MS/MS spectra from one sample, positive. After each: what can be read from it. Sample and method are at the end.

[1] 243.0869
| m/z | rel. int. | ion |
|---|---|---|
| 77.039 | 33 | C6H5+ phenyl |
| 91.052 | 18 | C7H7+ |
| 93.071 | 5 |  |
| 103.054 | 100 | C8H7+ |
| 104.057 | 14 |  |
| 116.049 | 18 | C8H6N+ |
| 118.064 | 47 | C8H8N+ |
| 130.064 | 44 | C9H8N+ |
| 131.064 | 5 |  |
| 143.060 | 8 | C9H7N2+ |
| 145.075 | 55 | C9H9N2+ |
| 146.079 | 7 |  |
| 153.044 | 6 |  |
| 155.058 | 6 |  |
| 156.052 | 7 |  |
| 157.063 | 18 |  |
| 170.068 | 64 |  |
| 172.085 | 42 | C10H10N3+ |
| 173.090 | 9 |  |
| 183.067 | 6 |  |
| 198.065 | 55 | C11H8N3O+ |
| 215.115 | 6 |  |
ID: Level 2: lumichrome | C12H10N4O2 | [M+H]+ | Cc1cc2nc3nc(O)nc(O)c3nc2cc1C. Compound class: Organoheterocyclic compounds / Pteridines and derivatives. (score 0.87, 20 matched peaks). Observed at 1.3 min.

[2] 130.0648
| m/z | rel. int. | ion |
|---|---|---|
| 58.064 | 6 |  |
| 59.073 | 6 |  |
| 60.079 | 2 |  |
| 66.079 | 2 |  |
| 67.045 | 2 |  |
| 73.026 | 3 |  |
| 75.021 | 4 |  |
| 77.038 | 31 | C6H5+ |
| 78.041 | 1 |  |
| 103.053 | 25 | C8H7+ |
| 104.055 | 5 |  |
| 115.044 | 1 |  |
| 117.059 | 4 |  |
| 128.048 | 14 |  |
| 130.064 | 100 | C9H8N+ precursor |
ID: Ion formula C9H8N+; adduct and structure open. (p = 1.00). Observed at 1.3 min.

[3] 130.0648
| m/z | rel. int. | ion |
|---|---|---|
| 51.022 | 61 | C4H3+ |
| 53.000 | 3 |  |
| 54.030 | 4 |  |
| 56.046 | 7 |  |
| 58.065 | 34 |  |
| 59.070 | 3 |  |
| 77.038 | 100 | C6H5+ |
| 78.039 | 26 |  |
| 103.057 | 13 |  |
| 104.052 | 6 |  |
ID: Ion formula C9H8N+; adduct and structure open. (p = 1.00). Observed at 1.3 min.

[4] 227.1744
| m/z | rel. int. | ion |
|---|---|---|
| 55.053 | 20 | C4H7+ |
| 57.048 | 11 |  |
| 57.068 | 17 | C4H9+ |
| 58.029 | 32 | C2H4NO+ |
| 58.064 | 36 | C3H8N+ |
| 69.069 | 68 | C5H9+ |
| 70.065 | 29 | C4H8N+ |
| 70.073 | 30 |  |
| 71.086 | 10 | C5H11+ |
| 72.046 | 88 |  |
| 84.080 | 12 | C5H10N+ |
| 85.039 | 33 | C3H5N2O+ |
| 86.097 | 100 | C5H12N+ |
| 91.057 | 15 |  |
| 115.058 | 52 |  |
| 135.071 | 17 |  |
| 141.056 | 14 |  |
| 154.058 | 9 |  |
| 181.066 | 9 |  |
| 182.072 | 16 |  |
| 185.104 | 14 |  |
| 186.092 | 9 |  |
ID: Ion formula C12H23N2O2+; adduct and structure open. (p = 0.91). Observed at 1.4 min.

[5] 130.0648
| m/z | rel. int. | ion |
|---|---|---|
| 50.019 | 6 |  |
| 51.022 | 26 | C4H3+ |
| 58.066 | 58 |  |
| 59.071 | 3 |  |
| 60.080 | 3 |  |
| 75.021 | 5 |  |
| 76.030 | 10 |  |
| 77.039 | 100 | C6H5+ |
| 78.043 | 16 |  |
| 90.042 | 11 |  |
| 102.045 | 14 |  |
| 103.053 | 6 | C8H7+ |
| 104.056 | 9 |  |
| 116.055 | 7 |  |
| 117.057 | 4 |  |
| 130.062 | 10 |  |
ID: Ion formula C9H8N+; adduct and structure open. (p = 1.00). Observed at 1.4 min.

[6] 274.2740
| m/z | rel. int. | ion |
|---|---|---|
| 55.016 | 21 |  |
| 57.030 | 12 |  |
| 57.069 | 100 | C4H9+ |
| 58.066 | 28 | C3H8N+ |
| 67.053 | 8 | C5H7+ |
| 69.065 | 12 |  |
| 70.064 | 68 | C4H8N+ |
| 85.099 | 9 | C6H13+ |
| 86.055 | 10 |  |
| 87.060 | 13 |  |
| 88.076 | 35 | C4H10NO+ |
| 91.053 | 26 |  |
| 93.068 | 12 |  |
| 95.081 | 15 |  |
| 105.066 | 35 |  |
| 106.085 | 22 | C4H12NO2+ |
| 111.084 | 10 |  |
| 117.046 | 14 |  |
| 133.100 | 14 |  |
| 143.083 | 8 |  |
| 160.117 | 8 |  |
| 161.128 | 8 |  |
ID: Likely formula C16H35NO2 ([M+H]+, ion C16H36NO2+). (p = 0.95). Observed at 2.0 min.
Possible structures (probability): Lauryldiethanolamine, CCCCCCCCCCCCN(CCO)CCO as [M+H]+ 0.35; Palmitic acid, CCCCCCCCCCCCCCCC(=O)O as [M+NH4]+ 0.10; not listed 0.55

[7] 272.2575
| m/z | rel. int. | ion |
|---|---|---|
| 55.055 | 5 | C4H7+ |
| 56.052 | 6 |  |
| 57.070 | 100 | C4H9+ |
| 58.064 | 54 | C3H8N+ |
| 59.068 | 5 |  |
| 70.064 | 23 | C4H8N+ |
| 71.084 | 22 | C5H11+ |
| 72.046 | 7 |  |
| 72.081 | 13 | C4H10N+ |
| 74.059 | 8 | C3H8NO+ |
| 79.052 | 4 |  |
| 85.101 | 6 | C6H13+ |
| 86.063 | 32 |  |
| 87.062 | 13 |  |
| 87.073 | 8 |  |
| 88.076 | 5 | C4H10NO+ |
| 100.074 | 36 | C5H10NO+ |
| 149.115 | 7 |  |
| 151.861 | 8 |  |
ID: Likely formula C16H33NO2 ([M+H]+, ion C16H34NO2+). (p = 0.90). Observed at 2.0 min.

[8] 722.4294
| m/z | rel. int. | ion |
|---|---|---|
| 128.029 | 2 | C6H4F2N+ |
| 450.258 | 2 |  |
| 452.235 | 2 |  |
| 466.250 | 3 |  |
| 478.254 | 5 | C33H33FNO+ |
| 496.259 | 21 |  |
| 497.264 | 4 |  |
| 563.334 | 3 |  |
| 564.339 | 2 |  |
| 565.322 | 4 | C39H43F2O+ |
| 579.334 | 2 |  |
| 591.338 | 3 | C41H45F2O+ |
| 592.349 | 2 |  |
| 609.349 | 46 |  |
| 610.353 | 19 |  |
| 611.351 | 3 |  |
| 678.410 | 3 |  |
| 686.407 | 2 |  |
| 692.427 | 3 |  |
| 704.416 | 7 | C46H53F3N3+ |
| 705.417 | 2 |  |
| 722.433 | 100 | C46H55F3N3O+ precursor |
ID: C46H55F3N3O+ fits the precursor and fragments; [M+H]+ of C46H54F3N3O. Structure not assigned. Observed at 2.1 min.

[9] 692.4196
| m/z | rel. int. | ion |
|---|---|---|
| 340.183 | 2 |  |
| 393.239 | 2 |  |
| 427.218 | 3 |  |
| 434.256 | 2 |  |
| 462.255 | 4 |  |
| 480.270 | 23 |  |
| 481.272 | 2 |  |
| 517.293 | 2 |  |
| 533.331 | 4 |  |
| 561.326 | 2 |  |
| 579.337 | 51 |  |
| 580.342 | 15 |  |
| 581.346 | 3 |  |
| 593.347 | 2 |  |
| 630.391 | 3 |  |
| 674.411 | 3 | C33H57N5NaO8+ |
| 675.411 | 2 |  |
| 692.422 | 100 | C33H59N5NaO9+ precursor |
ID: Likely formula C33H59N5O9 ([M+Na]+, ion C33H59N5NaO9+). Likely class: Peptidomimetics. (p = 0.95). Observed at 2.4 min.
Possible structures for C33H59N5O9 [M+Na]+ (probability): Stephensiolide I, CCCCCCCCCCCC(=O)NC1C(=O)NC(CO)C(=O)NC(CO)C(=O)NC(C(C)C)C(=O)NC(C(C)CC)C(=O)OC1C 0.41; not listed 0.59

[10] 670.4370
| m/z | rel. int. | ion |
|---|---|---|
| 72.080 | 2 | C4H10N+ |
| 187.106 | 2 |  |
| 231.167 | 2 |  |
| 256.128 | 4 | C11H18N3O4+ |
| 266.211 | 2 | C16H28NO2+ |
| 318.203 | 10 |  |
| 353.241 | 3 |  |
| 387.230 | 2 | C15H35N2O9+ |
| 405.235 | 31 |  |
| 406.241 | 7 |  |
| 422.257 | 4 | C17H36N5O7+ |
| 440.285 | 3 |  |
| 521.330 | 5 |  |
| 539.346 | 14 |  |
| 540.345 | 7 | C31H46N3O5+ |
| 541.357 | 2 |  |
| 554.372 | 2 |  |
| 557.347 | 3 |  |
| 634.411 | 3 | C33H56N5O7+ |
| 652.432 | 21 | C33H58N5O8+ |
| 653.428 | 13 |  |
| 670.440 | 100 | C33H60N5O9+ precursor |
ID: Likely formula C33H59N5O9 ([M+H]+, ion C33H60N5O9+). Likely class: Peptidomimetics. (p = 0.96). Observed at 2.4 min.
Possible structures for C33H59N5O9 [M+H]+ (probability): Stephensiolide I, CCCCCCCCCCCC(=O)NC1C(=O)NC(CO)C(=O)NC(CO)C(=O)NC(C(C)C)C(=O)NC(C(C)CC)C(=O)OC1C 0.31; not listed 0.69

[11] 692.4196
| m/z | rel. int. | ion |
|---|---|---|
| 340.138 | 2 |  |
| 375.226 | 2 |  |
| 427.211 | 2 |  |
| 434.256 | 4 |  |
| 450.254 | 2 |  |
| 453.231 | 2 |  |
| 462.255 | 4 |  |
| 480.265 | 18 |  |
| 481.268 | 6 |  |
| 533.320 | 5 |  |
| 561.323 | 5 |  |
| 579.335 | 53 |  |
| 580.339 | 14 |  |
| 581.344 | 3 |  |
| 593.347 | 4 |  |
| 630.373 | 3 | C32H53N3NaO8+ |
| 648.397 | 5 |  |
| 674.411 | 3 | C33H57N5NaO8+ |
| 692.420 | 100 | C33H59N5NaO9+ precursor |
ID: Likely formula C33H59N5O9 ([M+Na]+, ion C33H59N5NaO9+). Likely class: Peptidomimetics. (p = 0.95). Observed at 2.4 min.
Possible structures for C33H59N5O9 [M+Na]+ (probability): Stephensiolide I, CCCCCCCCCCCC(=O)NC1C(=O)NC(CO)C(=O)NC(CO)C(=O)NC(C(C)C)C(=O)NC(C(C)CC)C(=O)OC1C 0.41; not listed 0.59

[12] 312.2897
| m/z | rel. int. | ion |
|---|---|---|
| 62.060 | 60 | C2H8NO+ |
| 164.150 | 2 |  |
| 174.140 | 4 |  |
| 254.235 | 4 |  |
| 295.253 | 7 |  |
| 297.260 | 2 |  |
| 312.287 | 100 | C19H38NO2+ precursor |
ID: Level 3: NAE 17:1 | C19H37NO2 | [M+H]+. The chain is known only by its carbons and double bonds. Observed at 2.7 min.

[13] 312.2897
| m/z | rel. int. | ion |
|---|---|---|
| 55.055 | 56 | C4H7+ |
| 56.055 | 8 |  |
| 57.032 | 19 | C3H5O+ |
| 57.070 | 64 | C4H9+ |
| 58.075 | 26 |  |
| 62.060 | 75 | C2H8NO+ |
| 67.057 | 20 |  |
| 69.069 | 28 | C5H9+ |
| 79.053 | 18 | C6H7+ |
| 81.070 | 15 | C6H9+ |
| 83.083 | 16 |  |
| 88.074 | 100 | C4H10NO+ |
| 95.084 | 27 | C7H11+ |
| 97.104 | 12 |  |
| 107.082 | 5 |  |
| 129.065 | 8 |  |
ID: N-acylethanolamine; NAE 17:1; C19H37NO2; [M+H]+. Double-bond position and branching are not determined. Observed at 2.7 min.

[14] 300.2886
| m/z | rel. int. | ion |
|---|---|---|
| 55.052 | 9 |  |
| 57.069 | 87 | C4H9+ |
| 58.074 | 7 |  |
| 62.060 | 100 | C2H8NO+ |
| 69.066 | 4 |  |
| 71.086 | 38 | C5H11+ |
| 72.090 | 12 |  |
| 81.069 | 8 | C6H9+ |
| 83.081 | 6 |  |
| 85.102 | 8 | C6H13+ |
| 95.084 | 4 | C7H11+ |
| 109.104 | 3 |  |
| 146.094 | 7 |  |
ID: NAE 16:0, C18H37NO2, [M+H]+; N-acylethanolamine by its class-specific fragments. The spectrum gives chain length, not branching or attachment site. Observed at 2.7 min.

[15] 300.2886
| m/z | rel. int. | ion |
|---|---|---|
| 62.060 | 100 | C2H8NO+ |
| 137.132 | 9 | C10H17+ |
| 259.110 | 3 |  |
| 282.275 | 5 |  |
| 282.294 | 5 |  |
| 283.261 | 7 | C18H35O2+ |
| 300.290 | 63 | C18H38NO2+ precursor |
ID: N-acylethanolamine; NAE 16:0; C18H37NO2; [M+H]+. Observed at 2.8 min.

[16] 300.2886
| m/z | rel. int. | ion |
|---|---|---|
| 57.069 | 6 | C4H9+ |
| 62.059 | 100 | C2H8NO+ |
| 63.066 | 9 |  |
| 71.084 | 15 | C5H11+ |
| 95.087 | 15 |  |
| 123.113 | 3 |  |
| 143.014 | 9 |  |
| 183.152 | 10 |  |
| 282.277 | 7 | C18H36NO+ |
| 283.271 | 6 |  |
ID: Fragments are those of a N-acylethanolamine. Mass fits NAE 16:0, C18H37NO2, as [M+H]+. Observed at 2.8 min.

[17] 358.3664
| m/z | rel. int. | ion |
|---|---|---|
| 57.070 | 100 | C4H9+ |
| 58.067 | 11 |  |
| 62.061 | 15 |  |
| 70.065 | 88 |  |
| 71.085 | 57 | C5H11+ |
| 74.059 | 8 |  |
| 85.099 | 6 |  |
| 88.075 | 90 |  |
| 89.048 | 5 |  |
| 89.079 | 10 |  |
| 102.093 | 19 |  |
| 103.088 | 3 |  |
| 106.086 | 37 |  |
| 107.093 | 6 |  |
| 148.905 | 7 |  |
| 211.932 | 6 |  |
| 281.047 | 3 |  |
| 285.143 | 11 |  |
| 314.348 | 4 |  |
| 358.365 | 6 | C22H48NO2+ precursor |
ID: Ion formula C22H48NO2+; adduct and structure open. (p = 1.00). Observed at 2.9 min.

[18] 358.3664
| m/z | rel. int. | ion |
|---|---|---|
| 55.055 | 4 | C4H7+ |
| 57.070 | 100 | C4H9+ |
| 58.066 | 18 |  |
| 62.057 | 4 |  |
| 70.065 | 84 |  |
| 71.093 | 13 |  |
| 72.089 | 8 |  |
| 82.074 | 6 |  |
| 85.101 | 9 | C6H13+ |
| 88.076 | 95 |  |
| 89.080 | 5 |  |
| 102.090 | 19 |  |
| 106.087 | 15 |  |
| 220.167 | 9 |  |
| 279.953 | 13 |  |
| 303.294 | 6 |  |
| 340.347 | 14 |  |
| 341.358 | 3 |  |
| 358.370 | 23 | C22H48NO2+ precursor |
ID: Ion formula C22H48NO2+; adduct and structure open. (p = 1.00). Observed at 2.9 min.

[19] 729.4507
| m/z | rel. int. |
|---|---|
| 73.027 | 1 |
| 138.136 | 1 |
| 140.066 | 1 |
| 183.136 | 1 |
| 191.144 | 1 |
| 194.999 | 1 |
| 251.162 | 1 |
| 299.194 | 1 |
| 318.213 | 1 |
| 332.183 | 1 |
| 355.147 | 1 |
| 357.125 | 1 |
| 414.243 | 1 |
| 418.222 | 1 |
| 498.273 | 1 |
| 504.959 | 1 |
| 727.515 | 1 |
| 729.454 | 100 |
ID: Unassigned. Observed at 3.0 min.

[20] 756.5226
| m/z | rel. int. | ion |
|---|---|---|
| 177.159 | 1 |  |
| 185.117 | 1 | C10H17O3+ |
| 186.117 | 1 |  |
| 199.134 | 1 | C11H19O3+ |
| 247.169 | 1 | C16H23O2+ |
| 265.835 | 1 |  |
| 293.174 | 1 | C17H25O4+ |
| 315.194 | 1 | C20H27O3+ |
| 349.232 | 1 |  |
| 389.261 | 1 |  |
| 419.281 | 1 | C25H39O5+ |
| 451.336 | 1 |  |
| 461.329 | 1 | C28H45O5+ |
| 464.307 | 1 |  |
| 545.335 | 1 | C28H49O10+ |
| 653.436 | 1 | C40H61O7+ |
| 671.443 | 3 | C40H63O8+ |
| 672.462 | 2 | C36H66NO10+ |
| 689.460 | 4 | C40H65O9+ |
| 690.463 | 3 |  |
| 707.472 | 1 | C40H67O10+ |
| 756.529 | 100 | C41H74NO11+ precursor |
ID: Ion formula C41H74NO11+; adduct and structure open. (p = 0.98). Observed at 3.1 min.

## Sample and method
Organism: Antarctic bacteria
Acquired on: Agilent QTOF
Sample metadata: treatment: sodium nitroprusside (SNP); medium: M1
Title: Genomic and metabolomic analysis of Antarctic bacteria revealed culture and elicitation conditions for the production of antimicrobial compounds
Keywords: Metabolome, Antarctic, Bacteria
Accession: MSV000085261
